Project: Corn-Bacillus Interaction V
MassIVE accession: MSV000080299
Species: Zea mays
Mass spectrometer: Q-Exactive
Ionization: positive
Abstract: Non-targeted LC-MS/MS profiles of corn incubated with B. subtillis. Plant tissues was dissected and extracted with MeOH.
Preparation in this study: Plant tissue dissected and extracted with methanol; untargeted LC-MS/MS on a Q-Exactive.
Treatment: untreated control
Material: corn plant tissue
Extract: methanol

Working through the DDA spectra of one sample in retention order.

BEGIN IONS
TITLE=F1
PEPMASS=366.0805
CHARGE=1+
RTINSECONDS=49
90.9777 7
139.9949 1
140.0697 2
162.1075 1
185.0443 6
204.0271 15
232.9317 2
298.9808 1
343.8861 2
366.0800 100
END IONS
Likely formula C14H17NO9 ([M+Na]+, ion C14H17NNaO9+).
Peak formulas, by exact mass: 366.0800 C14H17NNaO9+ precursor; 204.0271 C8H7NNaO4+; 185.0443 C8H9O5+; 140.0697 C7H10NO2+; 139.9949 C3H3NNaO4+

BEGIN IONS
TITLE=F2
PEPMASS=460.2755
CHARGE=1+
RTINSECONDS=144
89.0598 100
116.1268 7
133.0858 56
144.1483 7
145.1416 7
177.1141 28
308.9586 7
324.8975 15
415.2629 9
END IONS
The ion is C19H42NO11+. Likely class: Carboxylic acids and derivatives.
Peak formulas, by exact mass: 177.1141 C11H15NO+•; 133.0858 C6H13O3+; 89.0598 C4H9O2+

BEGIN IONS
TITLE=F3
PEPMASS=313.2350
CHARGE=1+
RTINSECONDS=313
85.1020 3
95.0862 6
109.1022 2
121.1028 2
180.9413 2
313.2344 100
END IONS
Likely formula C16H34O4 ([M+Na]+, ion C16H34NaO4+). Another ion of the same compound would help confirm this.
Peak formulas, by exact mass: 313.2344 C16H34NaO4+ precursor; 109.1022 C8H13+; 95.0862 C7H11+; 85.1020 C6H13+

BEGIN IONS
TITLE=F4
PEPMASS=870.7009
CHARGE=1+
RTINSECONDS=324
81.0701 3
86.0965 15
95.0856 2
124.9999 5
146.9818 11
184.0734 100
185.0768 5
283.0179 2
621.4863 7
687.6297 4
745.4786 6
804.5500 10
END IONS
Likely formula C50H96NO8P ([M+H]+, ion C50H97NO8P+).
Peak formulas, by exact mass: 687.6297 C45H83O4+; 621.4863 C34H70O7P+; 184.0734 C5H15NO4P+; 124.9999 C2H6O4P+; 86.0965 C5H12N+

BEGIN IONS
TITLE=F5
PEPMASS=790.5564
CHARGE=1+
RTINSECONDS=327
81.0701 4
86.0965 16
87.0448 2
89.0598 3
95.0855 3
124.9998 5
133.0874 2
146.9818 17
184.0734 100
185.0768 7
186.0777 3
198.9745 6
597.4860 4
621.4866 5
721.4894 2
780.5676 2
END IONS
Likely formula C42H80NO10P ([M+H]+, ion C42H81NO10P+). Likely class: Glycerophospholipids.
Peak formulas, by exact mass: 184.0734 C5H15NO4P+; 124.9998 C2H6O4P+; 86.0965 C5H12N+

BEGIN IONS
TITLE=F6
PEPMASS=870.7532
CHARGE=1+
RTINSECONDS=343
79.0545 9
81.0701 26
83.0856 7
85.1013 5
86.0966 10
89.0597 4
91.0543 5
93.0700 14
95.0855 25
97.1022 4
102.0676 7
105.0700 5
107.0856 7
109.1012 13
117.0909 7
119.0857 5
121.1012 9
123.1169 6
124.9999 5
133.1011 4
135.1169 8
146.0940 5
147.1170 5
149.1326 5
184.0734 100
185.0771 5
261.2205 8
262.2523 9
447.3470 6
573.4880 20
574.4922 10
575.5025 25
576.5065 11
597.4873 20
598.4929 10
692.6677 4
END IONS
triacylglycerol; TG 52:5; C55H96O6; [M+NH4]+. Sum composition; the individual chains are not resolved.
Peak formulas, by exact mass: 598.4929 C39H66O4+•; 597.4873 C39H65O4+; 575.5025 C37H67O4+; 573.4880 C37H65O4+; 447.3470 C28H47O4+; 262.2523 C18H32N+; 261.2205 C18H29O+; 149.1326 C11H17+; 147.1170 C11H15+; 135.1169 C10H15+; 133.1011 C10H13+; 123.1169 C9H15+; 121.1012 C9H13+; 119.0857 C9H11+; 117.0909 C6H13O2+; 109.1012 C8H13+; 107.0856 C8H11+; 105.0700 C8H9+; 97.1022 C7H13+; 95.0855 C7H11+; 93.0700 C7H9+; 91.0543 C7H7+; 85.1013 C6H13+; 83.0856 C6H11+; 81.0701 C6H9+; 79.0545 C6H7+

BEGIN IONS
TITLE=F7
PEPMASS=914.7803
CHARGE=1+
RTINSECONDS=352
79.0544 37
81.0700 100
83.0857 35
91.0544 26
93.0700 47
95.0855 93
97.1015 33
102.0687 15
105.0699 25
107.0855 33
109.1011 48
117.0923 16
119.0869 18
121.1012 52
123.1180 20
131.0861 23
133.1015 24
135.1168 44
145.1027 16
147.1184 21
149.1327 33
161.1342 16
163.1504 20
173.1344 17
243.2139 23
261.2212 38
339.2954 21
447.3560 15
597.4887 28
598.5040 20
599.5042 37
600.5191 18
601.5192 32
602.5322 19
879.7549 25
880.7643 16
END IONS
The ion is C57H104NO7+. Another ion of the same compound would help confirm this.
Peak formulas, by exact mass: 602.5322 C35H72NO6+; 601.5192 C39H69O4+; 600.5191 C35H70NO6+; 599.5042 C39H67O4+; 598.5040 C35H68NO6+; 597.4887 C39H65O4+; 261.2212 C18H29O+; 149.1327 C11H17+; 135.1168 C10H15+; 133.1015 C10H13+; 131.0861 C10H11+; 121.1012 C9H13+; 109.1011 C8H13+; 107.0855 C8H11+; 105.0699 C8H9+; 97.1015 C7H13+; 95.0855 C7H11+; 93.0700 C7H9+; 91.0544 C7H7+; 83.0857 C6H11+; 81.0700 C6H9+; 79.0544 C6H7+
